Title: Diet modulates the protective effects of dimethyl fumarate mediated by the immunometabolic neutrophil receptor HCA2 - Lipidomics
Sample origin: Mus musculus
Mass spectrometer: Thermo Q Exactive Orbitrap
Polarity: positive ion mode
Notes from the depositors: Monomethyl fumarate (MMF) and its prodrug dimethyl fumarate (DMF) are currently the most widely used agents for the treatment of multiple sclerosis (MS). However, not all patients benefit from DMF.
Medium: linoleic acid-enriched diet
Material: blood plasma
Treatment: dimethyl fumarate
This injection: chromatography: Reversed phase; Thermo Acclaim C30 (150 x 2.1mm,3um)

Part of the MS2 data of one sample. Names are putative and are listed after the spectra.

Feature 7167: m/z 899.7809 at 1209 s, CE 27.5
81.070 999 C6H9+
95.086 916 C7H11+
91.949 835
83.086 709 C6H11+
69.070 685 C5H9+
121.102 598 C9H13+
109.102 573 C8H13+
67.055 549 C5H7+
135.117 548 C10H15+
93.070 520 C7H9+
107.086 447 C8H11+
97.102 408 C7H13+
576.514 395
577.509 370
Feature 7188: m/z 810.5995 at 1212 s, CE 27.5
184.074 999 C5H15NO4P+
60.081 704 C3H10N+
91.951 461
60.056 220
623.564 139 C39H75O5+
435.819 132
314.294 129
338.213 124
126.037 105
61.010 104
Feature 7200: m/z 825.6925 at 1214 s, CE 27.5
825.698 999 precursor
543.441 304
521.458 266
625.517 130 C39H70NaO4+
571.475 99
95.086 96 C7H11+
91.952 92
603.539 76
549.491 75
109.102 61 C8H13+
83.086 61 C6H11+
265.255 56 C18H33O+
575.505 55
135.118 48 C10H15+
Feature 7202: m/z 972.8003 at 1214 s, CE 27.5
95.086 999 C7H11+
81.070 898 C6H9+
339.290 893 C21H39O3+
93.070 771 C7H9+
121.102 631 C9H13+
91.055 569 C7H7+
107.086 551 C8H11+
79.055 549 C6H7+
119.086 548 C9H11+
109.102 479 C8H13+
135.117 465 C10H15+
131.086 450 C10H11+
133.102 418 C10H13+
105.070 413 C8H9+
Feature 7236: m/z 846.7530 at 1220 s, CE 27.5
549.490 999 C35H65O4+
547.474 911 C35H63O4+
575.505 738 C37H67O4+
95.086 670 C7H11+
81.070 592 C6H9+
601.520 555 C39H69O4+
109.102 489 C8H13+
83.086 418 C6H11+
97.102 351 C7H13+
121.102 329 C9H13+
123.117 310 C9H15+
67.055 309 C5H7+
573.491 286 C37H65O4+
135.117 268 C10H15+

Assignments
7167 (899.7809): Ion formula C56H103N2O6+; adduct and structure open. Another ion of the same compound would help confirm this.
7188 (810.5995): PC 38:4, C46H84NO8P, [M+H]+; phosphatidylcholine by its class-specific fragments.
7200 (825.6925): C51H94NaO6+; most likely C51H94O6 as [M+Na]+. No structure assigned. Class: Glycerolipids.
7202 (972.8003): triacylglycerol; TG 60:10; C63H102O6; [M+NH4]+.
7236 (846.7530): Level 3: TG 50:3 | C53H96O6 | [M+NH4]+. Sum composition; the individual chains are not resolved.
